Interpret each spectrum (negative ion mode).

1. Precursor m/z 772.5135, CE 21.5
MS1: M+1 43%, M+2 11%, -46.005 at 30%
m/z 78.958 intensidad 4.3
m/z 152.994 intensidad 5.4
m/z 255.233 intensidad 28.3 (C16H31O2-)
m/z 269.249 intensidad 7.8 (C17H33O2-)
m/z 279.233 intensidad 87.1 (C18H31O2-)
m/z 391.225 intensidad 6.1 (C19H36O6P-)
m/z 405.240 intensidad 27.7 (C20H38O6P-)
m/z 415.222 intensidad 8.7
m/z 423.251 intensidad 7.4 (C20H40O7P-)
m/z 510.284 intensidad 3.8 (C23H45NO9P-)
m/z 685.482 intensidad 59.0 (C38H70O8P- loss of C3H5NO2)
m/z 740.487 intensidad 5.1 (C40H71NO9P- loss of CH4O)
m/z 772.513 intensidad 100.0 (precursor)
Assignment: Head-group and chain ions give phosphatidylserine: PS 17:0_18:2, C41H76NO10P, [M-H]-. Observed at 12.6 min.

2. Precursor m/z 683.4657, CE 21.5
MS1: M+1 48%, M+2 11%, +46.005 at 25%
m/z 75.942 intensidad 5.1
m/z 78.957 intensidad 14.7
m/z 121.127 intensidad 3.7
m/z 152.995 intensidad 31.1 (C3H6O5P-)
m/z 232.078 intensidad 4.4
m/z 246.151 intensidad 4.4
m/z 269.249 intensidad 62.4 (C17H33O2-)
m/z 277.217 intensidad 26.6 (C18H29O2-)
m/z 405.241 intensidad 100.0 (C20H38O6P-)
m/z 413.209 intensidad 22.3 (C21H34O6P-)
m/z 423.251 intensidad 33.3 (C20H40O7P-)
m/z 516.600 intensidad 4.3
m/z 594.172 intensidad 4.9
m/z 683.466 intensidad 68.7 (precursor)
Assignment: Lipid: PA 17:0_18:3 (C38H69O8P, [M-H]-). Observed at 12.7 min.

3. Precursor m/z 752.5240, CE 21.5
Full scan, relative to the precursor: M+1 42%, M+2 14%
m/z 279.233 intensidad 61.6 (C18H31O2-)
m/z 293.249 intensidad 100.0 (C19H33O2-)
m/z 476.277 intensidad 6.7 (C23H43NO7P-)
m/z 490.294 intensidad 4.6 (C24H45NO7P-)
m/z 752.524 intensidad 53.1 (precursor)
Assignment: [M-H]- of PE 18:2_19:2, C42H76NO8P (rule-based lipid annotation). Observed at 12.8 min.

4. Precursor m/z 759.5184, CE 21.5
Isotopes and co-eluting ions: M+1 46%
m/z 152.995 intensidad 4.6
m/z 269.249 intensidad 18.2 (C17H33O2-)
m/z 279.233 intensidad 51.6 (C18H31O2-)
m/z 405.242 intensidad 3.5 (C20H38O6P-)
m/z 479.278 intensidad 2.4 (C23H44O8P-)
m/z 497.287 intensidad 2.7 (C23H46O9P-)
m/z 759.518 intensidad 100.0 (precursor)
Assignment: Level 3: PG 17:0_18:2 | C41H77O10P | [M-H]-. Observed at 13.0 min.

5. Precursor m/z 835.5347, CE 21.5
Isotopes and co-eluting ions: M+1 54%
m/z 219.010 intensidad 1.4
m/z 219.029 intensidad 0.9
m/z 241.012 intensidad 3.4 (C6H10O8P-)
m/z 255.233 intensidad 2.1 (C16H31O2-)
m/z 281.248 intensidad 2.0 (C18H33O2-)
m/z 391.227 intensidad 3.8 (C26H31O3-)
m/z 417.241 intensidad 1.0 (C21H38O6P-)
m/z 553.278 intensidad 3.6 (C25H46O11P-)
m/z 759.654 intensidad 0.7
m/z 768.367 intensidad 0.8
m/z 825.163 intensidad 0.8
m/z 835.534 intensidad 100.0 (precursor)
Assignment: Level 3: PI 16:0_18:1 | C43H81O13P | [M-H]-. Observed at 13.2 min.

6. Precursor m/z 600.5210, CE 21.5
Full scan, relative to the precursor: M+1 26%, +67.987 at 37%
m/z 67.051 intensidad 6.9
m/z 107.082 intensidad 6.8
m/z 310.274 intensidad 13.6 (C19H36NO2-)
m/z 554.516 intensidad 100.0 (C34H68NO4- loss of CH2O2)
Assignment: The ion is C35H70NO6-. Confidence 0.99. Observed at 13.3 min.

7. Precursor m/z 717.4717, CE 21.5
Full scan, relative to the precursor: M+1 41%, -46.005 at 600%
m/z 59.025 intensidad 8.9
m/z 152.994 intensidad 17.7
m/z 165.961 intensidad 11.9
m/z 255.234 intensidad 21.9 (C16H31O2-)
m/z 256.236 intensidad 12.6
m/z 257.239 intensidad 13.7
m/z 279.233 intensidad 65.9 (C18H31O2-)
m/z 280.236 intensidad 66.9
m/z 281.240 intensidad 57.1
m/z 282.243 intensidad 26.7
m/z 308.208 intensidad 10.5
m/z 391.225 intensidad 63.4 (C19H36O6P-)
m/z 409.235 intensidad 21.0 (C19H38O7P-)
m/z 471.056 intensidad 11.0
m/z 494.509 intensidad 10.1
m/z 671.464 intensidad 100.0 (C37H68O8P- loss of CH2O2)
Assignment: The ion is C38H70O10P-. Class: Glycerophospholipids. Confidence 1.00. Observed at 13.3 min.

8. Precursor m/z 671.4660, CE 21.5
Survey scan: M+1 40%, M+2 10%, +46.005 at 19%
m/z 78.957 intensidad 21.5
m/z 96.968 intensidad 3.4
m/z 152.995 intensidad 33.9
m/z 255.233 intensidad 68.9 (C16H31O2-)
m/z 279.233 intensidad 35.8 (C18H31O2-)
m/z 391.226 intensidad 100.0 (C19H36O6P-)
m/z 409.236 intensidad 41.4 (C19H38O7P-)
m/z 415.225 intensidad 20.4 (C21H36O6P-)
m/z 433.236 intensidad 3.8
m/z 671.466 intensidad 65.3 (precursor)
Assignment: Fragments are those of a phosphatidic acid. Mass fits PA 16:0_18:2, C37H69O8P, as [M-H]-. Double-bond positions are not determined. May be an in-source fragment of scan 7. Observed at 13.3 min.

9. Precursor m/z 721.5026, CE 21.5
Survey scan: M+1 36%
m/z 152.995 intensidad 5.7 (C3H6O5P-)
m/z 255.233 intensidad 66.4 (C16H31O2-)
m/z 391.227 intensidad 6.2 (C26H31O3-)
m/z 465.264 intensidad 3.0
m/z 483.276 intensidad 3.1
m/z 721.503 intensidad 100.0 (precursor)
Assignment: Head-group and chain ions give phosphatidylglycerol (or its isomer BMP): PG 16:0_16:0, C38H75O10P, [M-H]-. Branching and the place of the chain on the backbone are not determined. Observed at 13.4 min.

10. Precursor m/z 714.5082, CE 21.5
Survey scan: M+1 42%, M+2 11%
m/z 255.233 intensidad 30.1 (C16H31O2-)
m/z 279.233 intensidad 100.0 (C18H31O2-)
m/z 452.278 intensidad 7.6 (C21H43NO7P-)
m/z 714.508 intensidad 42.3 (precursor)
Assignment: [M-H]- of PE 16:0_18:2, C39H74NO8P (rule-based lipid annotation). Double-bond positions are not determined. Observed at 13.4 min.

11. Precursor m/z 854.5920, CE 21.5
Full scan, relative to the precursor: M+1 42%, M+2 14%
m/z 138.118 intensidad 3.6
m/z 144.844 intensidad 3.5
m/z 204.769 intensidad 4.0
m/z 279.233 intensidad 60.4 (C18H31O2-)
m/z 307.264 intensidad 45.7 (C20H35O2-)
m/z 328.321 intensidad 4.0
m/z 345.904 intensidad 4.0
m/z 754.269 intensidad 4.7
m/z 794.571 intensidad 100.0 (C45H81NO8P- loss of C2H4O2)
Assignment: Lipid: PC 18:2_20:2 (C46H84NO8P, [M+HCOO]-). Observed at 13.5 min.

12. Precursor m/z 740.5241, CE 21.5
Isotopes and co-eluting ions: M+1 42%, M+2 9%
m/z 279.233 intensidad 100.0 (C18H31O2-)
m/z 281.249 intensidad 56.1 (C18H33O2-)
m/z 478.293 intensidad 7.4 (C23H45NO7P-)
m/z 740.523 intensidad 52.6 (precursor)
Assignment: Lipid: PE 18:1_18:2 (C41H76NO8P, [M-H]-). Observed at 13.6 min.

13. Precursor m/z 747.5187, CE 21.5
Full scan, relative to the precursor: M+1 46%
m/z 83.060 intensidad 5.7
m/z 131.158 intensidad 1.2
m/z 152.995 intensidad 4.9
m/z 198.890 intensidad 1.2
m/z 202.767 intensidad 1.2
m/z 255.233 intensidad 36.5 (C16H31O2-)
m/z 281.248 intensidad 25.4 (C18H33O2-)
m/z 341.243 intensidad 1.2
m/z 391.224 intensidad 1.5
m/z 417.240 intensidad 3.2 (C21H38O6P-)
m/z 455.919 intensidad 1.4
m/z 491.280 intensidad 2.6
m/z 509.291 intensidad 1.4
m/z 747.519 intensidad 100.0 (precursor)
Assignment: Level 3: PG 16:0_18:1 | C40H77O10P | [M-H]-. Observed at 13.6 min.

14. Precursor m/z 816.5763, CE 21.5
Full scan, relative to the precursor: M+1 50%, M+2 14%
m/z 84.064 intensidad 5.7
m/z 269.249 intensidad 22.7 (C17H33O2-)
m/z 279.233 intensidad 66.7 (C18H31O2-)
m/z 293.249 intensidad 5.1 (C19H33O2-)
m/z 494.325 intensidad 5.3 (C24H49NO7P-)
m/z 756.555 intensidad 100.0 (C42H79NO8P- loss of C2H4O2)
Assignment: phosphatidylcholine; PC 17:0_18:2; C43H82NO8P; [M+HCOO]-. Observed at 13.6 min.

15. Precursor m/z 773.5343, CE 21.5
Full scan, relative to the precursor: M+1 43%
m/z 85.946 intensidad 2.9
m/z 85.951 intensidad 5.5
m/z 152.995 intensidad 6.8 (C3H6O5P-)
m/z 219.175 intensidad 4.4 (C15H23O-)
m/z 281.249 intensidad 78.9 (C18H33O2-)
m/z 417.240 intensidad 6.6 (C21H38O6P-)
m/z 467.050 intensidad 2.6
m/z 491.279 intensidad 4.6 (C24H44O8P-)
m/z 536.566 intensidad 2.9
m/z 562.529 intensidad 2.6
m/z 645.572 intensidad 2.9
m/z 773.534 intensidad 100.0 (precursor)
Assignment: Head-group and chain ions give phosphatidylglycerol (or its isomer BMP): PG 18:1_18:1, C42H79O10P, [M-H]-. Chain lengths come from the fragments; sn-positions and double-bond positions are open. Observed at 13.7 min.

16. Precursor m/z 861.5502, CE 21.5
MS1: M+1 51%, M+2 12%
m/z 156.018 intensidad 0.8
m/z 219.244 intensidad 1.9
m/z 241.012 intensidad 6.0 (C6H10O8P-)
m/z 247.049 intensidad 0.7
m/z 249.845 intensidad 0.8
m/z 279.234 intensidad 2.0
m/z 283.264 intensidad 2.4 (C18H35O2-)
m/z 415.225 intensidad 1.1 (C21H36O6P-)
m/z 419.257 intensidad 3.7 (C21H40O6P-)
m/z 531.263 intensidad 0.8
m/z 565.042 intensidad 0.9
m/z 581.308 intensidad 3.7 (C27H50O11P-)
m/z 707.266 intensidad 1.2
m/z 861.549 intensidad 100.0 (precursor)
Assignment: Head-group and chain ions give phosphatidylinositol: PI 18:0_18:2, C45H83O13P, [M-H]-. Observed at 13.7 min.

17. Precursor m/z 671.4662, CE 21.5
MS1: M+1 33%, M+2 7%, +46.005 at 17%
m/z 78.958 intensidad 19.9
m/z 96.968 intensidad 3.9
m/z 152.995 intensidad 32.5
m/z 255.233 intensidad 66.9 (C16H31O2-)
m/z 279.233 intensidad 36.0 (C18H31O2-)
m/z 391.226 intensidad 100.0 (C19H36O6P-)
m/z 409.236 intensidad 35.7 (C19H38O7P-)
m/z 415.225 intensidad 20.3 (C21H36O6P-)
m/z 433.235 intensidad 4.7 (C21H38O7P-)
m/z 671.466 intensidad 71.9 (precursor)
Assignment: [M-H]- of PA 16:0_18:2, C37H69O8P (rule-based lipid annotation). Observed at 14.0 min.

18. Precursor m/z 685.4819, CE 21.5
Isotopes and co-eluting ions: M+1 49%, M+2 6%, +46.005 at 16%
m/z 78.957 intensidad 19.7
m/z 96.968 intensidad 3.0
m/z 152.995 intensidad 33.6 (C3H6O5P-)
m/z 269.249 intensidad 67.0 (C17H33O2-)
m/z 279.233 intensidad 38.1 (C18H31O2-)
m/z 391.226 intensidad 4.0 (C19H36O6P-)
m/z 405.187 intensidad 3.9
m/z 405.241 intensidad 100.0 (C20H38O6P-)
m/z 405.296 intensidad 3.0
m/z 415.226 intensidad 26.7 (C21H36O6P-)
m/z 423.252 intensidad 37.2 (C20H40O7P-)
m/z 433.234 intensidad 4.3
m/z 685.482 intensidad 91.1 (precursor)
Assignment: PA 17:0_18:2, C38H71O8P, [M-H]-; phosphatidic acid by its class-specific fragments. Observed at 14.0 min.

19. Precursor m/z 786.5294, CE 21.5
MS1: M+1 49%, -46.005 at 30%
m/z 78.957 intensidad 9.9
m/z 152.995 intensidad 10.4
m/z 218.964 intensidad 5.6
m/z 279.233 intensidad 9.8 (C18H31O2-)
m/z 283.263 intensidad 16.9 (C18H35O2-)
m/z 415.224 intensidad 14.8
m/z 419.257 intensidad 64.8 (C21H40O6P-)
m/z 437.266 intensidad 14.0 (C21H42O7P-)
m/z 699.497 intensidad 100.0 (C39H72O8P- loss of C3H5NO2)
m/z 699.621 intensidad 5.0
m/z 786.530 intensidad 30.5 (precursor)
Assignment: The ion is C42H77NO10P-. Class: Glycerophospholipids. Confidence 1.00. Observed at 14.1 min.

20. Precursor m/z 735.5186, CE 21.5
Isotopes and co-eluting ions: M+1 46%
m/z 152.995 intensidad 4.4
m/z 244.072 intensidad 1.0
m/z 255.233 intensidad 29.9 (C16H31O2-)
m/z 269.248 intensidad 28.6 (C17H33O2-)
m/z 327.368 intensidad 1.1
m/z 331.805 intensidad 1.1
m/z 391.226 intensidad 2.7 (C19H36O6P-)
m/z 405.239 intensidad 2.3
m/z 465.259 intensidad 1.7
m/z 479.277 intensidad 1.9 (C23H44O8P-)
m/z 735.518 intensidad 100.0 (precursor)
Assignment: Level 3: PG 16:0_17:0 | C39H77O10P | [M-H]-. The spectrum gives chain length, not branching or attachment site. Observed at 14.2 min.

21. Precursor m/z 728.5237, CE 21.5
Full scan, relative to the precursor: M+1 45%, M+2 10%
m/z 269.249 intensidad 31.1 (C17H33O2-)
m/z 279.233 intensidad 100.0 (C18H31O2-)
m/z 293.249 intensidad 6.5 (C19H33O2-)
m/z 466.294 intensidad 7.8 (C22H45NO7P-)
m/z 728.524 intensidad 48.6 (precursor)
Assignment: phosphatidylethanolamine; PE 17:0_18:2; C40H76NO8P; [M-H]-. Double-bond positions are not determined. Observed at 14.2 min.

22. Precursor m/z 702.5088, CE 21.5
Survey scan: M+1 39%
m/z 80.105 intensidad 6.7
m/z 120.058 intensidad 8.2
m/z 129.155 intensidad 7.6
m/z 210.080 intensidad 6.5
m/z 219.184 intensidad 10.6
m/z 255.232 intensidad 29.0 (C16H31O2-)
m/z 267.233 intensidad 100.0 (C17H31O2-)
m/z 287.094 intensidad 7.8
m/z 310.386 intensidad 7.3
m/z 452.275 intensidad 10.0
m/z 633.569 intensidad 7.0
m/z 702.509 intensidad 57.8 (precursor)
Assignment: C38H73NO8P-; most likely C38H74NO8P as [M-H]-. No structure assigned. Confidence 0.94. Observed at 14.3 min.

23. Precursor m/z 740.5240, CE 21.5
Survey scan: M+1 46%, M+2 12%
m/z 277.217 intensidad 100.0 (C18H29O2-)
m/z 283.264 intensidad 32.1 (C18H35O2-)
m/z 480.310 intensidad 7.3 (C23H47NO7P-)
m/z 740.523 intensidad 42.0 (precursor)
Assignment: phosphatidylethanolamine; PE 18:0_18:3; C41H76NO8P; [M-H]-. Observed at 14.3 min.

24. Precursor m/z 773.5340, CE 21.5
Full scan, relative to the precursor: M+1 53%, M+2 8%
m/z 61.988 intensidad 2.8
m/z 70.968 intensidad 16.8
m/z 85.950 intensidad 5.4
m/z 121.053 intensidad 2.7
m/z 121.867 intensidad 3.1
m/z 152.995 intensidad 6.2
m/z 255.902 intensidad 2.8
m/z 279.233 intensidad 51.9 (C18H31O2-)
m/z 283.264 intensidad 18.7 (C18H35O2-)
m/z 362.362 intensidad 3.3
m/z 511.301 intensidad 4.3
m/z 552.157 intensidad 3.6
m/z 773.534 intensidad 100.0 (precursor)
Assignment: Level 3: PG 18:0_18:2 | C42H79O10P | [M-H]-. Observed at 14.3 min.

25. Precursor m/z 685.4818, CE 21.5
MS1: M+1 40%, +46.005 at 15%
m/z 78.958 intensidad 19.2
m/z 112.984 intensidad 3.9
m/z 136.122 intensidad 3.3
m/z 141.035 intensidad 3.7
m/z 152.995 intensidad 30.1 (C3H6O5P-)
m/z 219.217 intensidad 6.1
m/z 238.146 intensidad 4.0
m/z 268.050 intensidad 3.8
m/z 269.248 intensidad 61.1 (C17H33O2-)
m/z 279.234 intensidad 27.5
m/z 293.245 intensidad 4.2
m/z 317.991 intensidad 3.8
m/z 405.241 intensidad 100.0 (C20H38O6P-)
m/z 415.224 intensidad 18.1 (C21H36O6P-)
m/z 423.252 intensidad 29.4 (C20H40O7P-)
m/z 500.882 intensidad 3.7
m/z 685.481 intensidad 82.2 (precursor)
Assignment: Head-group and chain ions give phosphatidic acid: PA 17:0_18:2, C38H71O8P, [M-H]-. Observed at 14.4 min.

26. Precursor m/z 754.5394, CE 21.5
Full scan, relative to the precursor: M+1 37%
m/z 279.233 intensidad 100.0 (C18H31O2-)
m/z 295.264 intensidad 80.2 (C19H35O2-)
m/z 476.277 intensidad 4.1 (C23H43NO7P-)
m/z 492.310 intensidad 7.5 (C24H47NO7P-)
m/z 754.539 intensidad 60.2 (precursor)
Assignment: C42H77NO8P-; most likely C42H78NO8P as [M-H]-. No structure assigned. Class: Glycerophospholipids. Confidence 1.00. Observed at 14.5 min.

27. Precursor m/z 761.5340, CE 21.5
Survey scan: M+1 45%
m/z 67.040 intensidad 3.2
m/z 152.995 intensidad 4.6 (C3H6O5P-)
m/z 227.945 intensidad 3.6
m/z 255.233 intensidad 12.9 (C16H31O2-)
m/z 269.249 intensidad 11.7 (C17H33O2-)
m/z 281.249 intensidad 19.2 (C18H33O2-)
m/z 295.265 intensidad 19.3 (C19H35O2-)
m/z 761.534 intensidad 100.0 (precursor)
Assignment: PG 35:1, C41H79O10P, [M-H]-; phosphatidylglycerol (or its isomer BMP) by its class-specific fragments. Observed at 14.5 min.

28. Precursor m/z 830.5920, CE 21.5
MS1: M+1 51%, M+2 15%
m/z 279.232 intensidad 4.3 (C18H31O2-)
m/z 281.249 intensidad 84.8 (C18H33O2-)
m/z 506.326 intensidad 5.6 (C25H49NO7P-)
m/z 770.570 intensidad 100.0 (C43H81NO8P- loss of C2H4O2)
Assignment: Level 3: PC 18:1_18:1 | C44H84NO8P | [M+HCOO]-. Observed at 14.7 min.

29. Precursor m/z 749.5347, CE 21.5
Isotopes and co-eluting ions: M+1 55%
m/z 60.048 intensidad 3.2
m/z 75.049 intensidad 3.2
m/z 152.995 intensidad 4.5
m/z 162.913 intensidad 3.4
m/z 219.078 intensidad 5.3
m/z 269.249 intensidad 53.5 (C17H33O2-)
m/z 361.895 intensidad 4.0
m/z 405.242 intensidad 4.3 (C27H33O3-)
m/z 494.001 intensidad 4.6
m/z 633.887 intensidad 3.9
m/z 749.534 intensidad 100.0 (precursor)
Assignment: PG 17:0_17:0, C40H79O10P, [M-H]-; phosphatidylglycerol (or its isomer BMP) by its class-specific fragments. Observed at 14.9 min.

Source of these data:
Organism: Solanum lycopersicum
Acquired on: Thermo Q Exactive Plus Orbitrap
Preparation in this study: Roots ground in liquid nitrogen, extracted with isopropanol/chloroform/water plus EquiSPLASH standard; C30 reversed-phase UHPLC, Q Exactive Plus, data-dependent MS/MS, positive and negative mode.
Method: C30 reversed phase, negative mode
Material: roots
Extract: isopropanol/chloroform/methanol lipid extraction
Treatment: control (no waterlogging)
Strain: Moneymaker
Data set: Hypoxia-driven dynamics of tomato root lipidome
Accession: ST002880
